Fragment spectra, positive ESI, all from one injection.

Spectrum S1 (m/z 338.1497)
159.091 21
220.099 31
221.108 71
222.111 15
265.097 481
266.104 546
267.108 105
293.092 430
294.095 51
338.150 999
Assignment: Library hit: Zolpidem carboxylic acid; C19H19N3O3; [M+H]+; Cc1ccc2nc(-c3ccc(C(=O)O)cc3)c(CC(=O)N(C)C)n2c1. Retention 197 s.
Peak formulas, by exact mass: 221.108 C15H13N2+; 265.097 C16H13N2O2+ from *Cc1c(-c2ccc(C(=O)O)cc2)nc2ccc(C)cn12; 293.092 C17H13N2O3+; 338.150 C19H20N3O3+ precursor

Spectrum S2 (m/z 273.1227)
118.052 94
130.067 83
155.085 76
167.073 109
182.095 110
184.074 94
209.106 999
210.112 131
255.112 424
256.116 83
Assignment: Likely formula C15H16N2O3 ([M+H]+, ion C15H17N2O3+). Class: Carboxylic acids and derivatives. (p = 0.95). Retention 179 s.
Peak formulas, by exact mass: 155.085 C12H11+; 182.095 C13H12N+; 184.074 C12H10NO+; 209.106 C14H13N2+; 255.112 C15H15N2O2+

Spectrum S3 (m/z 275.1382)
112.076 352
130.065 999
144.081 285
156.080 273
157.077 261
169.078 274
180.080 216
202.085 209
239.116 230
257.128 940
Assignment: Best ion formula, uncertain: C15H19N2O3+. (p = 0.83). Retention 188 s.
Peak formulas, by exact mass: 112.076 C6H10NO+; 130.065 C9H8N+; 144.081 C10H10N+; 156.080 C11H10N+; 157.077 C10H9N2+; 180.080 C13H10N+; 202.085 C12H12NO2+; 239.116 C15H15N2O+; 257.128 C15H17N2O2+

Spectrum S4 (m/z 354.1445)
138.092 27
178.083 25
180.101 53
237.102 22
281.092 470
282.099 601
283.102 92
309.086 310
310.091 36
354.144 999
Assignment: Likely formula C19H19N3O4 ([M+H]+, ion C19H20N3O4+). (p = 0.92). Retention 228 s.
Peak formulas, by exact mass: 138.092 C8H12NO+; 178.083 C5H12N3O4+; 281.092 C16H13N2O3+; 309.086 C17H13N2O4+; 354.144 C19H20N3O4+ precursor

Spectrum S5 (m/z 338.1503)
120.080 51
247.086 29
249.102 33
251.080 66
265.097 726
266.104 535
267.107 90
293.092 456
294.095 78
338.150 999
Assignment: Tentative: Zolpidem carboxylic acid (C19H19N3O3, [M+H]+), Cc1ccc2nc(-c3ccc(C(=O)O)cc3)c(CC(=O)N(C)C)n2c1, or a close isomer. Retention 239 s.
Peak formulas, by exact mass: 247.086 C16H11N2O+; 249.102 C16H13N2O+; 265.097 C16H13N2O2+; 293.092 C17H13N2O3+; 338.150 C19H20N3O3+ precursor

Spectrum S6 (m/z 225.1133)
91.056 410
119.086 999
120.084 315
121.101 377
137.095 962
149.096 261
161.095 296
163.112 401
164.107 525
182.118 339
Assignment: Composition C12H17O4+; not identified further. (p = 1.00). Retention 214 s.
Peak formulas, by exact mass: 119.086 C9H11+; 121.101 C9H13+; 137.095 C9H13O+; 149.096 C10H13O+; 161.095 C11H13O+; 163.112 C11H15O+

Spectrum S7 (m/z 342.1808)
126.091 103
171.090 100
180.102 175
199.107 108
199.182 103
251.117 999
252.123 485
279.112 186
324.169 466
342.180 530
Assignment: Best ion formula, uncertain: C19H24N3O3+. (p = 0.56). Retention 227 s.
Peak formulas, by exact mass: 126.091 C7H12NO+; 199.107 C9H15N2O3+; 251.117 C16H15N2O+; 279.112 C17H15N2O2+; 324.169 C19H22N3O2+; 342.180 C19H24N3O3+ precursor

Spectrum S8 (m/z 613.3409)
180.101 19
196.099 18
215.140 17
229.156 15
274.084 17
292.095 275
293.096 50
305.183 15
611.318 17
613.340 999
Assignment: HO-PEG13-OH, OCCOCCOCCOCCOCCOCCOCCOCCOCCOCCOCCOCCOCCO; C26H54O14, [M+Na]+. No standard was run. Another ion of the same compound would help confirm this. (p = 0.91). Retention 245 s.

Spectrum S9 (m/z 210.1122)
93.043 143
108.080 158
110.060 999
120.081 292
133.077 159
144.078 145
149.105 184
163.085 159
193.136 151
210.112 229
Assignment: Composition C11H16NO3+; not identified further. (p = 0.95). Retention 34 s.
Peak formulas, by exact mass: 108.080 C7H10N+; 110.060 C6H8NO+; 120.081 C8H10N+; 210.112 C11H16NO3+ precursor

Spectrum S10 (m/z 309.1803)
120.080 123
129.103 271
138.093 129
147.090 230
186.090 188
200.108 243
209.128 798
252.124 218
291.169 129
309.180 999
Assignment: Best formula C16H24N2O4 as [M+H]+; not identified further. Retention 193 s.
Peak formulas, by exact mass: 120.080 C8H10N+; 129.103 C6H13N2O+; 147.090 C9H11N2+; 200.108 C13H14NO+; 209.128 C11H17N2O2+; 252.124 C13H18NO4+; 291.169 C16H23N2O3+; 309.180 C16H25N2O4+ precursor

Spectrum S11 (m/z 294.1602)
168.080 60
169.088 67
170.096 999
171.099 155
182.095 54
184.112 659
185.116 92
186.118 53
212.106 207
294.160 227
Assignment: ondansetron, C18H19N3O, [M+H]+, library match (level 2). SMILES Cc1nccn1CC1CCc2c(c3ccccc3n2C)C1=O. Retention 251 s.
Peak formulas, by exact mass: 168.080 C12H10N+; 170.096 C12H12N+; 182.095 C13H12N+; 184.112 C13H14N+; 212.106 C14H14NO+ from *CC1CCc2c(c3ccccc3n2C)C1=O; 294.160 C18H20N3O+ precursor

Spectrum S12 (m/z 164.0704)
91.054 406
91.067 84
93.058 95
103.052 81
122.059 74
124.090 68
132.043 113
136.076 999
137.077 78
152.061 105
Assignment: Likely formula C9H9NO2 ([M+H]+, ion C9H10NO2+). (p = 0.93). Retention 253 s.
Peak formulas, by exact mass: 91.054 C7H7+; 122.059 C7H8NO+; 132.043 C8H6NO+; 136.076 C8H10NO+

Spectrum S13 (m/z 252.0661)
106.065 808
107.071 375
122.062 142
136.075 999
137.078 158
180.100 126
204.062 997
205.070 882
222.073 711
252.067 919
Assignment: Best ion formula, uncertain: C10H13F3NOS+. (p = 0.69). Retention 244 s.
Peak formulas, by exact mass: 122.062 C4H12NOS+; 136.075 C8H10NO+; 204.062 C9H9F3NO+; 252.067 C10H13F3NOS+ precursor
Chance of each structure for C10H12F3NOS [M+H]+: 22% CSCc1nccc(OCC(F)(F)F)c1C; 78% other

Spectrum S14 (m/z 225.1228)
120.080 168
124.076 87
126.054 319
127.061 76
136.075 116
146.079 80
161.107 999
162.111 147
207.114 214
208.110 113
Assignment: Best ion formula, uncertain: C11H17N2O3+. (p = 0.66). Retention 64 s.
Peak formulas, by exact mass: 120.080 C8H10N+; 124.076 C7H10NO+; 126.054 C6H8NO2+; 136.075 C8H10NO+; 161.107 C10H13N2+; 207.114 C11H15N2O2+

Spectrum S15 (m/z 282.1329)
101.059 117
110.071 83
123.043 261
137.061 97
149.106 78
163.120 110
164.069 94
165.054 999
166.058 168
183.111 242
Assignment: Composition C14H20NO5+; not identified further. (p = 0.91). Retention 82 s.
Peak formulas, by exact mass: 101.059 C5H9O2+; 123.043 C7H7O2+; 137.061 C8H9O2+; 164.069 C9H10NO2+; 165.054 C9H9O3+

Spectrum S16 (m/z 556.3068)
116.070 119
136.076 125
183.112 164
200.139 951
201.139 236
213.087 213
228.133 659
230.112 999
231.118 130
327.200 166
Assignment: Likely formula C24H41N7O8 ([M+H]+, ion C24H42N7O8+). (p = 0.93). Retention 166 s.
Peak formulas, by exact mass: 116.070 C5H10NO2+; 136.076 C8H10NO+; 183.112 C9H15N2O2+; 200.139 C9H18N3O2+; 201.139 C13H17N2+; 228.133 C10H18N3O3+
Chance of each structure for C24H41N7O8 [M+H]+: 14% CCC(C)C(NC(=O)C(N)CC(N)=O)C(=O)NC(C(=O)N1CCCC1C(=O)NC(CC(N)=O)C(=O)O)C(C)C (in silico); 5% CC(C)CC(NC(=O)C(N)CC(N)=O)C(=O)NC(C(=O)N1CCCC1C(=O)NC(CC(N)=O)C(=O)O)C(C)C (in silico); 4% CC(NC(=O)CN)C(=O)NC(C(=O)NC(C(=O)N1CCCC1C(=O)NC(CC(N)=O)C(=O)O)C(C)C)C(C)C; 77% other

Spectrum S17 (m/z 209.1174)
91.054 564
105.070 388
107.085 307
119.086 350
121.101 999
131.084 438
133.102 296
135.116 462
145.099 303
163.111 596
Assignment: Composition C12H17O3+; not identified further. (p = 0.99). Retention 209 s.
Peak formulas, by exact mass: 91.054 C7H7+; 105.070 C8H9+; 107.085 C8H11+; 119.086 C9H11+; 121.101 C9H13+; 133.102 C10H13+; 135.116 C10H15+; 163.111 C11H15O+

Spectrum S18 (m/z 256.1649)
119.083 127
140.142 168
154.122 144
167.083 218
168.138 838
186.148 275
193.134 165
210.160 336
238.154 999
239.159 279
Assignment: Best ion formula, uncertain: C12H22N3O3+. (p = 0.53). Retention 198 s.
Peak formulas, by exact mass: 119.083 C4H11N2O2+; 140.142 C9H18N+; 154.122 C9H16NO+; 168.138 C10H18NO+; 186.148 C10H20NO2+; 193.134 C11H17N2O+; 210.160 C11H20N3O+; 238.154 C12H20N3O2+

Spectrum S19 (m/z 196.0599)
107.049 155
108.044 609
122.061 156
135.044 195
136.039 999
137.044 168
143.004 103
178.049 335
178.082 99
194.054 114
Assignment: Composition C9H10NO4+; not identified further. (p = 1.00). Retention 103 s.
Peak formulas, by exact mass: 107.049 C7H7O+; 108.044 C6H6NO+; 122.061 C7H8NO+; 135.044 C8H7O2+; 136.039 C7H6NO2+; 178.049 C9H8NO3+
Chance of each structure for C9H9NO4 [M+H]+: 26% N-Acetyl Mesalazine, CC(=O)Nc1ccc(O)c(C(=O)O)c1; 74% other

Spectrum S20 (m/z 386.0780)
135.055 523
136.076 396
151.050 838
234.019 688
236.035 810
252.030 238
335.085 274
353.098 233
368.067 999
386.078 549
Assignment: Likely formula C16H14F3N3O3S ([M+H]+, ion C16H15F3N3O3S+). Class: Benzimidazoles. (p = 0.93). Retention 231 s.
Peak formulas, by exact mass: 368.067 C16H13F3N3O2S+; 386.078 C16H15F3N3O3S+ precursor
Chance of each structure for C16H14F3N3O3S [M+H]+: 15% Cc1c(OCC(F)(F)F)ccnc1CS(=O)c1nc2ccc(O)cc2[nH]1; 8% Cc1c(OCC(F)(F)F)ccnc1CSc1nc2c(O)cc(O)cc2[nH]1 (in silico); 77% other

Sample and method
The study covers: Homo sapiens, Rattus norvegicus
Acquired on: maXis
Preparation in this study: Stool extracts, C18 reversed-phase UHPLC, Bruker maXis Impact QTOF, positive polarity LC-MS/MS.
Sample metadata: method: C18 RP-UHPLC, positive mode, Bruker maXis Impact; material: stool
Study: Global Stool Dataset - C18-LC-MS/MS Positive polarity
Tags: Stool
